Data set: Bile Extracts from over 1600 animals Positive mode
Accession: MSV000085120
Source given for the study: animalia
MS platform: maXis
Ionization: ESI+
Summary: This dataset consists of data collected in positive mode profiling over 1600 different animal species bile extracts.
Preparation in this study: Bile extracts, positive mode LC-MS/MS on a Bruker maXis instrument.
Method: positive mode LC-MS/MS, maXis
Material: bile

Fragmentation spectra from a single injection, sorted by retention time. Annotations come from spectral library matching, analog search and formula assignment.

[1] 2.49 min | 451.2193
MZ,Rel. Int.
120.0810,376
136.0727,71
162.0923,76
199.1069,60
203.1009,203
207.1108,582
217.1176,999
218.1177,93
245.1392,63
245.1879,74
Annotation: Likely formula C21H30N4O7 ([M+H]+, ion C21H31N4O7+). Likely class: Polypeptides. Confidence 0.92.
Assigned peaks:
- 120.0810: C8H10N+
- 199.1069: C9H15N2O3+
- 203.1009: C8H15N2O4+
- 207.1108: C11H15N2O2+
- 217.1176: C9H17N2O4+
- 218.1177: C13H16NO2+
- 245.1879: C17H25O+
Possible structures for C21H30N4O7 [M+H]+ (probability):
- CC(O)C(NC(=O)C1CCCN1C(=O)C(Cc1ccccc1)NC(=O)C(N)CO)C(=O)O (in silico): 0.21
- none of these: 0.79

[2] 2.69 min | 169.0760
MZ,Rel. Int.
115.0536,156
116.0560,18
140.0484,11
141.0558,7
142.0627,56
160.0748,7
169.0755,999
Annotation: Likely formula C11H8N2 ([M+H]+, ion C11H9N2+). Likely class: Indoles and derivatives. Confidence 0.92.
Assigned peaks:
- 115.0536: C9H7+ loss of C2H2N2
- 140.0484: C10H6N+ loss of CH3N
- 169.0755: C11H9N2+ precursor

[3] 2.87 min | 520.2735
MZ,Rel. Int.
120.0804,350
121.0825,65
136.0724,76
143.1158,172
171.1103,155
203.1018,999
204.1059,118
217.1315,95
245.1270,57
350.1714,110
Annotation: Likely formula C25H37N5O7 ([M+H]+, ion C25H38N5O7+). Likely class: Polypeptides. Confidence 0.95.
Assigned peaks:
- 120.0804: C8H10N+
- 203.1018: C8H15N2O4+
- 245.1270: C14H17N2O2+

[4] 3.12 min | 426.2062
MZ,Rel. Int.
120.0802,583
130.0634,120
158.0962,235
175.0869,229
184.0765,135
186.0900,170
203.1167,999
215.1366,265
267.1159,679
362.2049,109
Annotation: Likely formula C20H31N3O5S ([M+H]+, ion C20H32N3O5S+). Likely class: Polypeptides. Confidence 0.96.
Assigned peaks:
- 120.0802: C8H10N+
- 130.0634: C9H8N+
- 158.0962: C11H12N+
- 175.0869: C10H11N2O+
- 184.0765: C12H10NO+
- 186.0900: C12H12NO+
- 203.1167: C12H15N2O+
- 215.1366: C10H19N2O3+
- 267.1159: C13H19N2O2S+
- 362.2049: C19H28N3O4+ loss of CH4OS
Possible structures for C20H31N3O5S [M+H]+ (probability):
- CC(C)CC(NC(=O)C(Cc1ccccc1)NC(=O)C(N)CCS(C)=O)C(=O)O (in silico): 0.09
- CCC(C)C(NC(=O)C(Cc1ccccc1)NC(=O)C(N)CCS(C)=O)C(=O)O (in silico): 0.07
- none of these: 0.84

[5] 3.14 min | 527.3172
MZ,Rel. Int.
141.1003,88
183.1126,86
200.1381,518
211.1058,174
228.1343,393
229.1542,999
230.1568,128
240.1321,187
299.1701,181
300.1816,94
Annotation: Likely formula C24H42N6O7 ([M+H]+, ion C24H43N6O7+). Likely class: Polypeptides. Confidence 0.93.
Assigned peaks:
- 183.1126: C9H15N2O2+
- 200.1381: C9H18N3O2+
- 211.1058: C10H15N2O3+
- 228.1343: C10H18N3O3+
- 229.1542: C11H21N2O3+
- 299.1701: C13H23N4O4+
Possible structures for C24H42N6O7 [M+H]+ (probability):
- CC(C)CC(NC(=O)C1CCCN1C(=O)C(C)NC(=O)C(CC(C)C)NC(=O)C(N)CC(N)=O)C(=O)O (in silico): 0.05
- CCC(C)C(NC(=O)C1CCCN1C(=O)C(C)NC(=O)C(CC(C)C)NC(=O)C(N)CC(N)=O)C(=O)O (in silico): 0.05
- none of these: 0.90

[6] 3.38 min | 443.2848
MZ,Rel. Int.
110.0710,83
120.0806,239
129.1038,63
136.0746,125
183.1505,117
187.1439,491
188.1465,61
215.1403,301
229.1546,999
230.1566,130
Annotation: Likely formula C21H38N4O6 ([M+H]+, ion C21H39N4O6+). Confidence 0.90.
Assigned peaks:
- 110.0710: C5H8N3+
- 120.0806: C8H10N+
- 136.0746: C8H10NO+
- 187.1439: C9H19N2O2+
- 229.1546: C11H21N2O3+

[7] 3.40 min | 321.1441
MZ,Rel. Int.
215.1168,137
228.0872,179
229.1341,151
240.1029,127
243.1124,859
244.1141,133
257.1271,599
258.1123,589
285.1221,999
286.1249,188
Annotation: Tentative composition C16H21N2O5+. Another ion of the same compound would help confirm this. Confidence 0.83.
Assigned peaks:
- 215.1168: C13H15N2O+
- 228.0872: C10H14NO5+ loss of C6H7N
- 229.1341: C14H17N2O+ loss of C2H4O4
- 240.1029: C15H14NO2+ loss of CH7NO3
- 243.1124: C14H15N2O2+ loss of C2H6O3
- 257.1271: C15H17N2O2+ loss of CH2O2 + H2O
- 258.1123: C15H16NO3+ loss of CH5NO2
- 285.1221: C16H17N2O3+ loss of 2 H2O

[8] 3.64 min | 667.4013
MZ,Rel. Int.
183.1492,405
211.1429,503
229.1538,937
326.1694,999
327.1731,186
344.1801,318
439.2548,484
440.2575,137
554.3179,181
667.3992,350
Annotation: Likely formula C32H54N6O9 ([M+H]+, ion C32H55N6O9+). Confidence 0.98.
Assigned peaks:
- 183.1492: C10H19N2O+
- 211.1429: C11H19N2O2+
- 229.1538: C11H21N2O3+
- 326.1694: C15H24N3O5+
- 344.1801: C15H26N3O6+
- 439.2548: C21H35N4O6+
- 667.3992: C32H55N6O9+ precursor

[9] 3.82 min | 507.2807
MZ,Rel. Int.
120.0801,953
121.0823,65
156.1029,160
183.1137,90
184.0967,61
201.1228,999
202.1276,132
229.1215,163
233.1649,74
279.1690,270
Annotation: Likely formula C25H38N4O7 ([M+H]+, ion C25H39N4O7+). Likely class: Polypeptides. Confidence 0.98.
Assigned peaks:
- 120.0801: C8H10N+
- 183.1137: C9H15N2O2+
- 184.0967: C9H14NO3+
- 201.1228: C9H17N2O3+
- 229.1215: C15H17O2+
- 233.1649: C14H21N2O+
- 279.1690: C15H23N2O3+

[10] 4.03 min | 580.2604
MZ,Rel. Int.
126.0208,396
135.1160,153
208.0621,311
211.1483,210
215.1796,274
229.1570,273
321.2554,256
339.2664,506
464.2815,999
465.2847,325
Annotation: Level 2: C26H45NO9S2 | [M+H]+ | CC(CCC(=O)NCCS(=O)(=O)O)C1CCC2C3CCC4CC(OS(=O)(=O)O)CCC4(C)C3CC(O)C12C.
Assigned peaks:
- 126.0208: C2H8NO3S+
- 135.1160: C10H15+
- 208.0621: C7H14NO4S+ from *C(C)CCC(=O)NCCS(=O)(=O)O
- 211.1483: C16H19+
- 215.1796: C16H23+
- 229.1570: C16H21O+
- 321.2554: C24H33+
- 339.2664: C24H35O+

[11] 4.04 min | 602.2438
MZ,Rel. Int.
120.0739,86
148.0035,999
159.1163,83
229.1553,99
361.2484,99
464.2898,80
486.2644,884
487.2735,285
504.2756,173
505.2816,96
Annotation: [M+Na]+ of C26H45NO9S2: taurodeoxycholic acid 3-sulfate, CC(CCC(=O)NCCS(=O)(=O)O)C1CCC2C3CCC4CC(OS(=O)(=O)O)CCC4(C)C3CC(O)C12C, or an isomer much like it. Likely class: Steroids and steroid derivatives. Confidence 0.93.
Assigned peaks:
- 159.1163: C12H15+
- 229.1553: C14H22NaO+
- 504.2756: C26H43NNaO5S+ loss of H2O4S
- 505.2816: C25H45O8S+ loss of CNNaOS
Possible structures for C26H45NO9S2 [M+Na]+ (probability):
- taurodeoxycholic acid 3-sulfate, CC(CCC(=O)NCCS(=O)(=O)O)C1CCC2C3CCC4CC(OS(=O)(=O)O)CCC4(C)C3CC(O)C12C: 0.33
- Taurochenodeoxycholic acid 3-sulfate, CC(CCC(=O)NCCS(=O)(=O)O)C1CCC2C3C(O)CC4CC(OS(=O)(=O)O)CCC4(C)C3CCC12C: 0.08
- Taurochenodeoxycholic acid 7-sulfate, CC(CCC(=O)NCCS(=O)(=O)O)C1CCC2C3C(OS(=O)(=O)O)CC4CC(O)CCC4(C)C3CCC12C: 0.05
- none of these: 0.54

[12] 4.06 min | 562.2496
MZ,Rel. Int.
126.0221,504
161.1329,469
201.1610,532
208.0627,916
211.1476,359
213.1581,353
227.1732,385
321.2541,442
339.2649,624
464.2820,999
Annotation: The ion is C26H44NO8S2+. Likely class: Steroids and steroid derivatives. Confidence 1.00.
Assigned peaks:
- 126.0221: C2H8NO3S+
- 161.1329: C12H17+
- 208.0627: C7H14NO4S+
- 211.1476: C16H19+
- 321.2541: C24H33+
- 339.2649: C24H35O+
- 464.2820: C26H42NO4S+ loss of H2O4S

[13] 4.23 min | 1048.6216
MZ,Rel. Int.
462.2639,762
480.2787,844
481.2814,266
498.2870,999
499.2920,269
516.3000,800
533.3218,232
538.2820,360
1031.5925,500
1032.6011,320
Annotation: The ion is C52H94N3O14S2+. Another ion of the same compound would help confirm this. Confidence 0.97.
Assigned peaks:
- 1031.5925: C52H91N2O14S2+ loss of NH3

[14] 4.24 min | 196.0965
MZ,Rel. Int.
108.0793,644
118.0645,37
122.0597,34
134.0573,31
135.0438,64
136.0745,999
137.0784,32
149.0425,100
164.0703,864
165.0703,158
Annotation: The ion is C10H14NO3+. Confidence 0.98.
Assigned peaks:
- 108.0793: C7H10N+ loss of C3H4O3
- 135.0438: C8H7O2+ loss of C2H7NO
- 136.0745: C8H10NO+ loss of C2H4O2
- 164.0703: C9H10NO2+ loss of CH4O

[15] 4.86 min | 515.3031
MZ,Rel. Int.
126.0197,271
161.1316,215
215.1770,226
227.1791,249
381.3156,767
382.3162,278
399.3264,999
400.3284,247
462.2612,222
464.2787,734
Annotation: The ion is C27H47O7S+. Likely class: Steroids and steroid derivatives. Confidence 1.00.
Assigned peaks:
- 161.1316: C12H17+
- 215.1770: C16H23+
- 227.1791: C17H23+
- 381.3156: C24H45OS+
- 399.3264: C24H47O2S+

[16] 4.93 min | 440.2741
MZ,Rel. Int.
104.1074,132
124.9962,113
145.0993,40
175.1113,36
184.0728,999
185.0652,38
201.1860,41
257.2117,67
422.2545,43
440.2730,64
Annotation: [M+H]+ of LPC 12:0, C20H42NO7P (rule-based lipid annotation).
Assigned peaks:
- 104.1074: C5H14NO+
- 145.0993: C11H13+
- 184.0728: C5H15NO4P+
- 201.1860: C12H25O2+
- 257.2117: C15H29O3+
- 440.2730: C20H43NO7P+ precursor

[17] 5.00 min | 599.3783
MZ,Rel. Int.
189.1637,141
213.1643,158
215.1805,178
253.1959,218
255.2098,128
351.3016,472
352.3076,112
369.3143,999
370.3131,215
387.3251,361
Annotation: Likely formula C32H54O10 ([M+H]+, ion C32H55O10+). Likely class: Steroids and steroid derivatives. Confidence 0.92.
Assigned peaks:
- 189.1637: C14H21+
- 213.1643: C16H21+
- 215.1805: C16H23+
- 253.1959: C19H25+
- 255.2098: C19H27+
- 369.3143: C26H41O+
- 387.3251: C26H43O2+

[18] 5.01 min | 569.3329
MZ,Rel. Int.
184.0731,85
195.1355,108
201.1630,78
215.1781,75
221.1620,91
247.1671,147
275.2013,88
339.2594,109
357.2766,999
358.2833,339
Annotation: [M+H]+ of C30H48O10: CC(CCC(=O)O)C1CCC2C3C(O)CC4CC(OC5OC(C(=O)O)C(O)C(O)C5O)CCC4(C)C3CCC12C, or an isomer much like it. Likely class: Steroids and steroid derivatives. Confidence 0.90.
Assigned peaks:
- 195.1355: C12H19O2+
- 201.1630: C15H21+
- 215.1781: C16H23+
- 247.1671: C16H23O2+
- 275.2013: C18H27O2+
- 357.2766: C24H37O2+

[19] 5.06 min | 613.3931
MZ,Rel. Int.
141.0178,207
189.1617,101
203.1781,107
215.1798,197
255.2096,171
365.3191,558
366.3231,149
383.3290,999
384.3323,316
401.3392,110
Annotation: Likely formula C33H56O10 ([M+H]+, ion C33H57O10+). Likely class: Steroids and steroid derivatives. Confidence 0.97.
Assigned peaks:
- 141.0178: C6H5O4+
- 189.1617: C14H21+
- 203.1781: C15H23+
- 215.1798: C16H23+
- 255.2096: C19H27+
- 383.3290: C27H43O+
- 401.3392: C27H45O2+

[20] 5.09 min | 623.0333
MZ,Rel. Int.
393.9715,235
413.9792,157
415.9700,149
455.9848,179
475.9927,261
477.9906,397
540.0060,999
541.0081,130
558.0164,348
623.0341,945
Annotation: Unknown.

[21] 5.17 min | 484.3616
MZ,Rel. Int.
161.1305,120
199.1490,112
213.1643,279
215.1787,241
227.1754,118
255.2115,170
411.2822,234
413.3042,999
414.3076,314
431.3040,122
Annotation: Likely formula C27H46O6 ([M+NH4]+, ion C27H50NO6+). Likely class: Steroids and steroid derivatives. Confidence 0.94.
Assigned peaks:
- 161.1305: C12H17+
- 199.1490: C15H19+
- 213.1643: C16H21+
- 215.1787: C16H23+
- 255.2115: C19H27+
- 413.3042: C27H41O3+ loss of H9NO3
Possible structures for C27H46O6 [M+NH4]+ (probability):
- CC(CCCC(C)(O)C(=O)O)C1CCC2C3C(O)CC4CC(O)CCC4(C)C3CC(O)C12C: 0.18
- CC(CCCC(CO)C(=O)O)C1CCC2C3C(O)CC4CC(O)CCC4(C)C3CC(O)C12C: 0.09
- CC(CCC(O)C(C)C(=O)O)C1CCC2C3C(O)CC4CC(O)CCC4(C)C3CC(O)C12C: 0.07
- none of these: 0.66

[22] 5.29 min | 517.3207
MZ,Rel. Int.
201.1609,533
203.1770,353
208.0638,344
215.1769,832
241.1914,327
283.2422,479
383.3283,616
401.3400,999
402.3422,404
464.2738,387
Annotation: Likely formula C27H48O7S ([M+H]+, ion C27H49O7S+). Likely class: Steroids and steroid derivatives. Confidence 0.94.
Assigned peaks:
- 203.1770: C15H23+
- 215.1769: C16H23+
- 401.3400: C24H49O2S+

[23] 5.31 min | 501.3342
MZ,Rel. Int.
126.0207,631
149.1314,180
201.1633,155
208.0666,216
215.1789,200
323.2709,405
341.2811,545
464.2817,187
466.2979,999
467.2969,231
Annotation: [M+NH4]+ of C26H45NO5S: Taurolithocholic acid, CC(CCC(=O)NCCS(=O)(=O)O)C1CCC2C3CCC4CC(O)CCC4(C)C3CCC12C, or an isomer much like it. Likely class: Steroids and steroid derivatives. Confidence 0.92.
Assigned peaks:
- 126.0207: C2H8NO3S+
- 149.1314: C11H17+
- 201.1633: C15H21+
- 215.1789: C16H23+
- 466.2979: C26H44NO4S+ loss of H2O + NH3
Possible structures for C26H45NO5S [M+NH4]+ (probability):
- Taurolithocholic acid, CC(CCC(=O)NCCS(=O)(=O)O)C1CCC2C3CCC4CC(O)CCC4(C)C3CCC12C: 0.41
- CC(CCC(=O)NCCS(=O)(=O)O)C1CCC2C3CCC4CC(O)CCC4(C)C3CC(C)C12: 0.03
- none of these: 0.56

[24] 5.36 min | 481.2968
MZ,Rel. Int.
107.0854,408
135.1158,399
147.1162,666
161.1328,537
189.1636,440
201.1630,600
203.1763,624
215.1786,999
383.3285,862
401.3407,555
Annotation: Tentative composition C27H45O5S+. Likely class: Steroids and steroid derivatives. Confidence 0.67.
Assigned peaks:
- 107.0854: C8H11+
- 135.1158: C10H15+
- 147.1162: C11H15+
- 161.1328: C12H17+
- 189.1636: C14H21+
- 201.1630: C15H21+
- 215.1786: C16H23+
- 383.3285: C27H43O+ loss of H2O4S
- 401.3407: C27H45O2+ loss of SO3

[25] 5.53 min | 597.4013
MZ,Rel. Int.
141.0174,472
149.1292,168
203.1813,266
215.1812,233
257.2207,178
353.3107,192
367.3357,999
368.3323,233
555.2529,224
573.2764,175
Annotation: Likely formula C33H56O9 ([M+H]+, ion C33H57O9+). Likely class: Steroids and steroid derivatives. Confidence 0.93.
Assigned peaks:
- 141.0174: C6H5O4+
- 367.3357: C27H43+

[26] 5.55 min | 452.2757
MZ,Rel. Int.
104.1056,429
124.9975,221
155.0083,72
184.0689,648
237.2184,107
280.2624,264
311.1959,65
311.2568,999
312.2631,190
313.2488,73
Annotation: The ion is C21H43NO7P+. Likely class: Glycerophospholipids. Confidence 0.99.
Assigned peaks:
- 104.1056: C5H14NO+
- 237.2184: C16H29O+
- 280.2624: C18H34NO+
- 311.1959: C14H32O5P+
- 311.2568: C19H35O3+

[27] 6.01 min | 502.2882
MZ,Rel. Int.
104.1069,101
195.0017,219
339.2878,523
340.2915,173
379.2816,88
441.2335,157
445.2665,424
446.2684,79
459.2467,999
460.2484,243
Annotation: [M+Na]+ of C23H46NO7P. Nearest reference: LPE 18:1; the fit is partial. (lysophosphatidylethanolamine).
Assigned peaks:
- 195.0017: C3H9NaO6P+
- 379.2816: C21H40NaO4+
- 441.2335: C21H39NaO6P+ loss of C2H7NO
- 459.2467: C21H41NaO7P+ loss of C2H5N

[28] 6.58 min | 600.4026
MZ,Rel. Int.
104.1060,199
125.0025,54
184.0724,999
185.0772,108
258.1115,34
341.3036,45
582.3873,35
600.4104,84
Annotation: Level 3: LPC 24:4 | C32H58NO7P | [M+H]+.
Assigned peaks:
- 104.1060: C5H14NO+
- 184.0724: C5H15NO4P+
- 341.3036: C21H41O3+

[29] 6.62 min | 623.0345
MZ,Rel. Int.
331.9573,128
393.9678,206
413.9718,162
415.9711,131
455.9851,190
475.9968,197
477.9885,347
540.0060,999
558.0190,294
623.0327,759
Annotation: No confident match or formula.

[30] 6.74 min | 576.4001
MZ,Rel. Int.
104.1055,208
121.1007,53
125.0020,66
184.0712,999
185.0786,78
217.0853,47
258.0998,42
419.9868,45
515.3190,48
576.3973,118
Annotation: LPC 22:2, C30H58NO7P, [M+H]+; lysophosphatidylcholine by its class-specific fragments. Double-bond position and branching are not determined.
Assigned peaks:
- 104.1055: C5H14NO+
- 121.1007: C9H13+
- 184.0712: C5H15NO4P+
- 185.0786: C9H13O4+
- 217.0853: C13H13O3+
- 576.3973: C30H59NO7P+ precursor
